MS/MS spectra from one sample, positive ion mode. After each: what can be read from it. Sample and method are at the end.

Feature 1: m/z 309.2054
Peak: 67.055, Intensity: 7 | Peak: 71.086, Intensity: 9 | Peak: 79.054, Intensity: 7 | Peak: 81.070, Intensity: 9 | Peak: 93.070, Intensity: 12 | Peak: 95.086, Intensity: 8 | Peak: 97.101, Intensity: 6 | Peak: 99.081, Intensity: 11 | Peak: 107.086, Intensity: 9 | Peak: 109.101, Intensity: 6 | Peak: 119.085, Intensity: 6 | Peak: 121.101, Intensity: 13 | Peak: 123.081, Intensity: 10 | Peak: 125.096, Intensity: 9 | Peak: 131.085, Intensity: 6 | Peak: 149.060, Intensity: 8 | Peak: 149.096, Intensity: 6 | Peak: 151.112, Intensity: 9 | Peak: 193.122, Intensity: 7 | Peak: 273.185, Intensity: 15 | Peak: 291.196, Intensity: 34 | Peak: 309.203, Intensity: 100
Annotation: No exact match. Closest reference: FA 18:3;O2 ([M+H-H2O]+ 293.2111), shifted by +15.9949 (+O). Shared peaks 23, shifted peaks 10. Ion formula C18H29O4+. Treat the relationship as a lead only. RT = 3.9 min.
Assigned peaks: 309.203 precursor; 291.196 C18H27O3+ (loss of H2O); 193.122 C12H17O2+; 151.112 C10H15O+; 149.096 C10H13O+; 131.085 C10H11+; 125.096 C8H13O+; 123.081 C8H11O+; 121.101 C9H13+; 119.085 C9H11+; 109.101 C8H13+; 107.086 C8H11+; 99.081 C6H11O+; 97.101 C7H13+; 95.086 C7H11+; 93.070 C7H9+; 81.070 C6H9+; 79.054 C6H7+; 67.055 C5H7+

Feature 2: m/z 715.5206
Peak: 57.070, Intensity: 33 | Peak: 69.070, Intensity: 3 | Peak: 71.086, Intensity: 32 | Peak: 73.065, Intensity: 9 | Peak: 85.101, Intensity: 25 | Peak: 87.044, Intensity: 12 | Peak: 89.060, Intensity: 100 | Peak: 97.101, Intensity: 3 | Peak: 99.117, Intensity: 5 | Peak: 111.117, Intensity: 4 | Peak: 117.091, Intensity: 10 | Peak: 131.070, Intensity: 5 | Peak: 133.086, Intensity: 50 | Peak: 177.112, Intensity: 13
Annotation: Composition C36H75O13+; not identified further. Class: Organooxygen compounds. Confidence 0.97. RT = 5.6 min.
Assigned peaks: 177.112 C8H17O4+; 133.086 C6H13O3+; 131.070 C6H11O3+; 117.091 C6H13O2+; 99.117 C7H15+; 89.060 C4H9O2+; 87.044 C4H7O2+; 85.101 C6H13+; 73.065 C4H9O+; 71.086 C5H11+; 57.070 C4H9+

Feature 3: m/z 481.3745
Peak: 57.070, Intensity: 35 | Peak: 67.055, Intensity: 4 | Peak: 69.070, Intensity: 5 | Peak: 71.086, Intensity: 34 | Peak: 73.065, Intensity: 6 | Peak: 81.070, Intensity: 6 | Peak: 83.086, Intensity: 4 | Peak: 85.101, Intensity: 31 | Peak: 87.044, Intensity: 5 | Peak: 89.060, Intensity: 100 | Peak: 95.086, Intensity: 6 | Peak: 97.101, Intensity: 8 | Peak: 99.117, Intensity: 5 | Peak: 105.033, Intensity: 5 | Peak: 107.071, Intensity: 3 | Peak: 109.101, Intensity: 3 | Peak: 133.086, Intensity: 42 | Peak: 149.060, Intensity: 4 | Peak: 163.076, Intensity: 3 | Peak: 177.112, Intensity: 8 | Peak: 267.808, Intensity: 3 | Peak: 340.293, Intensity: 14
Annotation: C25H53O8+; most likely C25H52O8 as [M+H]+. No structure assigned. Confidence 0.95. RT = 5.4 min.
Chance of each structure for C25H52O8 [M+H]+: CCCCCCCCCCCOCCOCCOCCOCCOCCOCCOCCO: 0.30; other: 0.70
Assigned peaks: 177.112 C8H17O4+; 133.086 C6H13O3+; 105.033 C7H5O+; 99.117 C7H15+; 97.101 C7H13+; 95.086 C7H11+; 89.060 C4H9O2+; 87.044 C4H7O2+; 85.101 C6H13+; 83.086 C6H11+; 81.070 C6H9+; 73.065 C4H9O+; 71.086 C5H11+; 69.070 C5H9+; 67.055 C5H7+; 57.070 C4H9+

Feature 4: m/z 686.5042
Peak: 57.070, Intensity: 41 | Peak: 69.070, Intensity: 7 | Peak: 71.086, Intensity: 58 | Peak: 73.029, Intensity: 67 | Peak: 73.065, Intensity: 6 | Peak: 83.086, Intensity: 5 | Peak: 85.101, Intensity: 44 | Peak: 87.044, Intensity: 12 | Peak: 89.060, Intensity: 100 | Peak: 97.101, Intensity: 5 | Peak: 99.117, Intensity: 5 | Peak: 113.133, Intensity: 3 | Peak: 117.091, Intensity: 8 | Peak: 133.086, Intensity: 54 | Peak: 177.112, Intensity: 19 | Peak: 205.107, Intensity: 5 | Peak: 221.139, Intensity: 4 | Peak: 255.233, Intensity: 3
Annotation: C34H72NO12+; most likely C34H68O12 as [M+NH4]+. No structure assigned. Class: Carboxylic acids and derivatives. Confidence 0.98. RT = 6.1 min.
Chance of each structure for C34H68O12 [M+NH4]+: CCCCCCCCCCCCCOCCOCCOCCOCCOCCOCCOCCOCCOCCOCCC(=O)O: 0.17; CCCCCCCCCCCCCOCCOCCOCCOCCOCCOCCOCCOCCOCCOCCOC=O (in silico): 0.12; other: 0.71
Assigned peaks: 221.139 C10H21O5+; 205.107 C9H17O5+; 177.112 C8H17O4+; 133.086 C6H13O3+; 117.091 C6H13O2+; 99.117 C7H15+; 97.101 C7H13+; 89.060 C4H9O2+; 87.044 C4H7O2+; 85.101 C6H13+; 83.086 C6H11+; 73.065 C4H9O+; 73.029 C3H5O2+; 71.086 C5H11+; 69.070 C5H9+; 57.070 C4H9+

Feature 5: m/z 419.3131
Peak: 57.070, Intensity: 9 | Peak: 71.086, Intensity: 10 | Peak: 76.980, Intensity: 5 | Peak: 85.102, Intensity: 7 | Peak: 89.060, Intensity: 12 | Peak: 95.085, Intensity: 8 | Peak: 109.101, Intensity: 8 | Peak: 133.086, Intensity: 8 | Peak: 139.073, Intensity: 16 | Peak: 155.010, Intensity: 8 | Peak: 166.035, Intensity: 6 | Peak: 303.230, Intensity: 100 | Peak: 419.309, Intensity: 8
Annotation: C24H44NaO4+; most likely C24H44O4 as [M+Na]+. No structure assigned. Class: Fatty Acyls. Confidence 0.97. RT = 7.0 min.
Chance of each structure for C24H44O4 [M+Na]+: 8-hexanoyloxyoctadec-9-enoic acid, CCCCCCCCC=CC(CCCCCCC(=O)O)OC(=O)CCCCC: 0.48; 12-hexanoyloxyoctadec-9-enoic acid, CCCCCCC(CC=CCCCCCCCC(=O)O)OC(=O)CCCCC: 0.05; CCCCCCCC(CC1OC(=O)C1CCCCCC)OC(=O)CCC(C)C: 0.05; other: 0.42
Assigned peaks: 419.309 precursor; 303.230 C18H32NaO2+; 139.073 C6H12NaO2+; 109.101 C8H13+; 95.085 C7H11+; 85.102 C6H13+; 71.086 C5H11+; 57.070 C4H9+

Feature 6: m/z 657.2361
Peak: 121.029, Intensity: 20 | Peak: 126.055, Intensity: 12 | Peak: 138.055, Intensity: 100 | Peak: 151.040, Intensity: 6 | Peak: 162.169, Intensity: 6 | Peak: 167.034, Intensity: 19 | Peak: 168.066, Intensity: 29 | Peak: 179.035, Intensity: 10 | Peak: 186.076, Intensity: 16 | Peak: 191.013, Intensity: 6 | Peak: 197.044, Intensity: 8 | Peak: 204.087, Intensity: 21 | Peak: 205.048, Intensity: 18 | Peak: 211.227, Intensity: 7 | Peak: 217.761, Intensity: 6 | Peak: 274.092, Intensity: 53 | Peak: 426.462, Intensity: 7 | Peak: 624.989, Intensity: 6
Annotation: Composition C25H41N2O18+; not identified further. Confidence 1.00. RT = 2.5 min.
Assigned peaks: 274.092 C11H16NO7+; 204.087 C8H14NO5+; 197.044 C9H9O5+; 186.076 C8H12NO4+; 179.035 C9H7O4+; 168.066 C8H10NO3+; 167.034 C8H7O4+; 151.040 C8H7O3+; 138.055 C7H8NO2+; 126.055 C6H8NO2+; 121.029 C7H5O2+

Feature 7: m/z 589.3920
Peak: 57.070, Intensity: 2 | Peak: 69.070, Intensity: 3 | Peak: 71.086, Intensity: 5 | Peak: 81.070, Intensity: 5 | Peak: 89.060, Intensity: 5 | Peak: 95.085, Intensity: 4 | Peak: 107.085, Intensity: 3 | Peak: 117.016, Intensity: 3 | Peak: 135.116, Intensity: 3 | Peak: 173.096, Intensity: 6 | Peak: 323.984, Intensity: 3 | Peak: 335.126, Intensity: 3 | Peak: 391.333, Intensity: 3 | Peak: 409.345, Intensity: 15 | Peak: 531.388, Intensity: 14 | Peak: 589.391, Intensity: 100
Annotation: C29H58NaO10+; most likely C29H58O10 as [M+Na]+. No structure assigned. This ion alone may not settle the call. Confidence 0.93. RT = 5.9 min.
Assigned peaks: 589.391 precursor; 531.388 C27H56NaO8+ (loss of C2H2O2); 173.096 C12H13O+; 117.016 C2H6NaO4+; 107.085 C8H11+; 95.085 C7H11+; 89.060 C4H9O2+; 81.070 C6H9+; 71.086 C5H11+; 69.070 C5H9+; 57.070 C4H9+

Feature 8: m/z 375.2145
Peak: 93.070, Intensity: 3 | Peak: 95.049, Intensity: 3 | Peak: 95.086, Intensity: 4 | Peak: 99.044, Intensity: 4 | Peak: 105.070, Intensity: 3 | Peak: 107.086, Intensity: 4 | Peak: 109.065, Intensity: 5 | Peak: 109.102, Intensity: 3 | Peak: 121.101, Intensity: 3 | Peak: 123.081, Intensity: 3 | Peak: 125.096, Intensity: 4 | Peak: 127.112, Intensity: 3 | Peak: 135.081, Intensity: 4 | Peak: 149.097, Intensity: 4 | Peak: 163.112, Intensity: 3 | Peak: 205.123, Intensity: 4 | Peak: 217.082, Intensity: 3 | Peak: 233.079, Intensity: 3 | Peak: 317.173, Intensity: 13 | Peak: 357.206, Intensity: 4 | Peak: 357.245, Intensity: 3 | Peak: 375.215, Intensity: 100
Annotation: C20H32NaO5+; most likely C20H32O5 as [M+Na]+. No structure assigned. Confidence 0.93. RT = 3.8 min.
Chance of each structure for C20H32O5 [M+Na]+: Neorustmicin D, CCC1OC(=O)C(C)C(O)C(=O)CC(C)=CC(C)C(O)C(C)=CC1C: 0.09; Thromboxane A2, CCCCCC(O)C=CC1OC2CC(O2)C1CC=CCCCC(=O)O: 0.05; other: 0.86
Assigned peaks: 375.215 precursor; 317.173 C17H26NaO4+ (loss of C3H6O); 233.079 C11H14NaO4+; 205.123 C13H17O2+; 163.112 C11H15O+; 149.097 C10H13O+; 135.081 C9H11O+; 127.112 C8H15O+; 125.096 C8H13O+; 123.081 C8H11O+; 121.101 C9H13+; 109.102 C8H13+; 109.065 C7H9O+; 107.086 C8H11+; 105.070 C8H9+; 99.044 C5H7O2+; 95.086 C7H11+; 95.049 C6H7O+; 93.070 C7H9+

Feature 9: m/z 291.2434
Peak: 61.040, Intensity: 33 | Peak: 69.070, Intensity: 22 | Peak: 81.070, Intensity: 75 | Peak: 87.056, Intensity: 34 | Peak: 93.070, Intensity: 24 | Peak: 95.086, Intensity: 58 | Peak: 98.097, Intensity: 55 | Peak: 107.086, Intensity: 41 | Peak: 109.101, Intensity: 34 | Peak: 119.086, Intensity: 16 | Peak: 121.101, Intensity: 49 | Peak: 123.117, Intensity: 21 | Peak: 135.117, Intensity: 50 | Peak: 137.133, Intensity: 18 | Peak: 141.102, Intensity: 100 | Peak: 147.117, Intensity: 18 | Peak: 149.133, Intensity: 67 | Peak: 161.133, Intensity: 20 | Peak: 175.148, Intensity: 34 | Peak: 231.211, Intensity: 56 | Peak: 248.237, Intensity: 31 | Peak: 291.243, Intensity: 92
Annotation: Tentative composition C18H31N2O+. Confidence 0.89. RT = 5.1 min.
Assigned peaks: 291.243 precursor; 248.237 C17H30N+ (loss of HNCO); 231.211 C17H27+ (loss of CH4N2O); 175.148 C13H19+; 161.133 C12H17+; 149.133 C11H17+; 147.117 C11H15+; 141.102 C7H13N2O+; 137.133 C10H17+; 135.117 C10H15+; 123.117 C9H15+; 121.101 C9H13+; 119.086 C9H11+; 109.101 C8H13+; 107.086 C8H11+; 98.097 C6H12N+; 95.086 C7H11+; 93.070 C7H9+; 87.056 C3H7N2O+; 81.070 C6H9+; 69.070 C5H9+

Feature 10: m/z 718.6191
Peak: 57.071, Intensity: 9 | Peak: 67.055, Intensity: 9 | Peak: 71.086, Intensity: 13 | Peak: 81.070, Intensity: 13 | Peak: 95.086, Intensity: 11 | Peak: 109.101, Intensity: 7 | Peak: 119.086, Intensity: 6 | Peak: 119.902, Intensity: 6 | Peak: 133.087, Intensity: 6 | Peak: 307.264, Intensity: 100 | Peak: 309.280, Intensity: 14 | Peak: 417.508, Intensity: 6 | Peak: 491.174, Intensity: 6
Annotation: Level 4: C41H84NO8+. RT = 7.8 min.
Assigned peaks: 309.280 C20H37O2+; 307.264 C20H35O2+; 119.086 C9H11+; 109.101 C8H13+; 95.086 C7H11+; 81.070 C6H9+; 71.086 C5H11+; 67.055 C5H7+; 57.071 C4H9+

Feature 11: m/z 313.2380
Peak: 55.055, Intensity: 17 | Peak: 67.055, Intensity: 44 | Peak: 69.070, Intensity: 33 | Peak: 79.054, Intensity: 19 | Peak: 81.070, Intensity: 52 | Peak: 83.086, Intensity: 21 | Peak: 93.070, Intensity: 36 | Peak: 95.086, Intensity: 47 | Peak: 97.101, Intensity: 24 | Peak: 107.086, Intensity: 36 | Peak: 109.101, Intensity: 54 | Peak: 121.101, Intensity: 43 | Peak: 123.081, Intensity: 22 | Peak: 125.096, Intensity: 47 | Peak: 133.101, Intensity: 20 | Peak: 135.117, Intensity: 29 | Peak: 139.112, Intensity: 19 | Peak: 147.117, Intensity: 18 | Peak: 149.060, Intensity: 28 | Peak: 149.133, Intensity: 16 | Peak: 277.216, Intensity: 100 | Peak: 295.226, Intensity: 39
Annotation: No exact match. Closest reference: FA 18:2;O3 ([M+H-H2O]+ 311.2217), shifted by +2.0157 (+H2). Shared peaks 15, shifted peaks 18. Ion formula C18H33O4+. Probably two more hydrogens (a reduced form); the site is not known. The scaffold is a hypothesis. RT = 3.8 min.
Assigned peaks: 295.226 C18H31O3+ (loss of H2O); 277.216 C18H29O2+ (loss of 2 H2O); 149.133 C11H17+; 147.117 C11H15+; 139.112 C9H15O+; 135.117 C10H15+; 133.101 C10H13+; 125.096 C8H13O+; 123.081 C8H11O+; 121.101 C9H13+; 109.101 C8H13+; 107.086 C8H11+; 97.101 C7H13+; 95.086 C7H11+; 93.070 C7H9+; 83.086 C6H11+; 81.070 C6H9+; 79.054 C6H7+; 69.070 C5H9+; 67.055 C5H7+; 55.055 C4H7+

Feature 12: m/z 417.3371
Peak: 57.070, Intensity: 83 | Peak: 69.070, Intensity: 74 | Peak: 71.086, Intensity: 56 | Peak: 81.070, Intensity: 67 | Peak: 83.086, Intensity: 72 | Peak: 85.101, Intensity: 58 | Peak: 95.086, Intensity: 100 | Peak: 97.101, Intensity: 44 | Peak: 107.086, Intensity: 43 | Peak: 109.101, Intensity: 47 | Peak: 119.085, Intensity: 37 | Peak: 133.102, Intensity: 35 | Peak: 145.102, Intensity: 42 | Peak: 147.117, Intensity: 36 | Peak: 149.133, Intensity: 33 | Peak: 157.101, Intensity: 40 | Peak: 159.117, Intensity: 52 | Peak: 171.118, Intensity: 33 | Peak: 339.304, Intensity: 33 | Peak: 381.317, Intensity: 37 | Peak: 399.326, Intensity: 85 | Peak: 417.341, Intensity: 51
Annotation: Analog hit: cholestan-6-oxo-3,5-diol (LMST01010126) | CC(C)CCCC(C)C1CCC2C3CC(=O)C4(O)CC(O)CCC4(C)C3CCC12C | [M+H-H2O]+ | delta +15.9949 | +O. (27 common, 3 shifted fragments) Ion formula C27H45O3+. The formula is firmer than the structure. RT = 6.5 min.
Assigned peaks: 417.341 precursor; 399.326 C27H43O2+ (loss of H2O); 171.118 C13H15+; 159.117 C12H15+; 157.101 C12H13+; 149.133 C11H17+; 147.117 C11H15+; 145.102 C11H13+; 133.102 C10H13+; 119.085 C9H11+; 109.101 C8H13+; 107.086 C8H11+; 97.101 C7H13+; 95.086 C7H11+; 83.086 C6H11+; 81.070 C6H9+; 71.086 C5H11+; 69.070 C5H9+; 57.070 C4H9+

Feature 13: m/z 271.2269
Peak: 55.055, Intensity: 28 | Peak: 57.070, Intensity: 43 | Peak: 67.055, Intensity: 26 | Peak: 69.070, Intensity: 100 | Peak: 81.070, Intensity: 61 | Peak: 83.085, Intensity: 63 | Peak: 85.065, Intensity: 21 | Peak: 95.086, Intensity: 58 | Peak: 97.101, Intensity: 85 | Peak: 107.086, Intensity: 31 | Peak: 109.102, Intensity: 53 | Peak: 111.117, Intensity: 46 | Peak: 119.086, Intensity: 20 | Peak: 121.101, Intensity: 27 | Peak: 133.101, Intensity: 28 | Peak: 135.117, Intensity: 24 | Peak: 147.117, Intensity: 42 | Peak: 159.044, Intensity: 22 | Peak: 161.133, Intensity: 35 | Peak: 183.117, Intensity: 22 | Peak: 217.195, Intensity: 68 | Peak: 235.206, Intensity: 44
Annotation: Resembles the [M+H]+ spectrum of 16-hydroxypalmitic acid (O=C(O)CCCCCCCCCCCCCCCO, m/z 273.2424); the precursor differs by -H2. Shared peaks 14, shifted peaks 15. So [M+H]+ of C16H30O3. Treat the relationship as a lead only. RT = 4.1 min.
Assigned peaks: 235.206 C16H27O+ (loss of 2 H2O); 217.195 C16H25+ (loss of 3 H2O); 147.117 C11H15+; 135.117 C10H15+; 133.101 C10H13+; 121.101 C9H13+; 119.086 C9H11+; 111.117 C8H15+; 109.102 C8H13+; 107.086 C8H11+; 97.101 C7H13+; 95.086 C7H11+; 85.065 C5H9O+; 83.085 C6H11+; 81.070 C6H9+; 69.070 C5H9+; 67.055 C5H7+; 57.070 C4H9+; 55.055 C4H7+

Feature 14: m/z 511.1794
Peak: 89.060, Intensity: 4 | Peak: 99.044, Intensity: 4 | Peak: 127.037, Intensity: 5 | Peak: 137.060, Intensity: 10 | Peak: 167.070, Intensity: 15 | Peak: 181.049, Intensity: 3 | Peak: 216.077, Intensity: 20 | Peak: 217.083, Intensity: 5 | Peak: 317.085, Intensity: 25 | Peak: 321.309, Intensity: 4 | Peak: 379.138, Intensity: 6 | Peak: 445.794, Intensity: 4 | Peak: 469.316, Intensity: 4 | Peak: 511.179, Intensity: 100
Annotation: C22H32NaO12+; most likely C22H32O12 as [M+Na]+. No structure assigned. Confidence 0.92. RT = 2.9 min.
Chance of each structure for C22H32O12 [M+Na]+: C=CCc1cc(OC)c(OC2OC(COC3OCC(O)(CO)C3O)C(O)C(O)C2O)c(OC)c1 (in silico): 0.06; CC=Cc1cc(OC)c(OC2OC(COC3OCC(O)C(O)C3O)C(O)C(O)C2O)c(OC)c1: 0.04; other: 0.90
Assigned peaks: 511.179 precursor; 379.138 C17H24NaO8+; 317.085 C11H18NaO9+; 216.077 C11H13NaO3+•; 181.049 C9H9O4+; 167.070 C9H11O3+; 137.060 C8H9O2+; 127.037 C4H8NaO3+; 99.044 C5H7O2+; 89.060 C4H9O2+

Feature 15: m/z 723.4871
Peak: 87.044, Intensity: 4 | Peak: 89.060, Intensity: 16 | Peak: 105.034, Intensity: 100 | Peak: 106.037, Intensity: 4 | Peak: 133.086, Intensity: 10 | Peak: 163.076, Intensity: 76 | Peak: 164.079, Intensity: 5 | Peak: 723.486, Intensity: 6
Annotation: C35H72NaO13+; most likely C35H72O13 as [M+Na]+. No structure assigned. Class: Organooxygen compounds. This ion alone may not settle the call. Confidence 0.92. RT = 5.4 min.
Assigned peaks: 723.486 precursor; 163.076 C10H11O2+; 133.086 C6H13O3+; 105.034 C7H5O+; 89.060 C4H9O2+; 87.044 C4H7O2+

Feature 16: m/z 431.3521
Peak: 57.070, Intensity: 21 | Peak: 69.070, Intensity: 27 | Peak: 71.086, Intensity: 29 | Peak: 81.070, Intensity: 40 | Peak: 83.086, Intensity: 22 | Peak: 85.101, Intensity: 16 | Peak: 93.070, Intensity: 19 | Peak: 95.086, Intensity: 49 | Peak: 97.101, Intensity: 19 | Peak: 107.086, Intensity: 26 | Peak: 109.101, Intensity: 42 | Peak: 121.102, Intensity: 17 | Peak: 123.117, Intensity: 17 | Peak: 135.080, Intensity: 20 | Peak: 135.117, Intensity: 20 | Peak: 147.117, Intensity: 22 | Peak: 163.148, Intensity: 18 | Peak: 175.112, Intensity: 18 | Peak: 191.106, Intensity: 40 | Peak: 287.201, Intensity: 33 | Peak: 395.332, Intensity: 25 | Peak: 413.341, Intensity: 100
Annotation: Level 3: related to the [M+H]+ ion of Ergosterol peroxide, CC(C)C(C)C=CC(C)C1CCC2C1(C)CCC1C23C=CC2(CC(O)CCC12C)OO3, with +H2 (+2.0157 Da). 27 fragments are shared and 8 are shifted. That gives C28H46O3 ([M+H]+). The link is tentative. RT = 6.4 min.
Assigned peaks: 413.341 C28H45O2+ (loss of H2O); 395.332 C28H43O+ (loss of 2 H2O); 191.106 C12H15O2+; 175.112 C12H15O+; 163.148 C12H19+; 147.117 C11H15+; 135.117 C10H15+; 135.080 C9H11O+; 123.117 C9H15+; 121.102 C9H13+; 109.101 C8H13+; 107.086 C8H11+; 97.101 C7H13+; 95.086 C7H11+; 93.070 C7H9+; 85.101 C6H13+; 83.086 C6H11+; 81.070 C6H9+; 71.086 C5H11+; 69.070 C5H9+; 57.070 C4H9+

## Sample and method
Sample origin: Homo sapiens
Mass spectrometer: Q Exactive
Preparation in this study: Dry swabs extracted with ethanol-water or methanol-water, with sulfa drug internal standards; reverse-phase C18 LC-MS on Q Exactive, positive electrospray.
Sample metadata: time: day 23; clinical group: Staphylococcus aureus device infection; treatment: bacteriophage therapy with antibiotics; method: C18 reverse phase, positive ESI, Q Exactive; extract: ethanol-water (1:1); material: skin swab
Title: Bacteriophage
Accession: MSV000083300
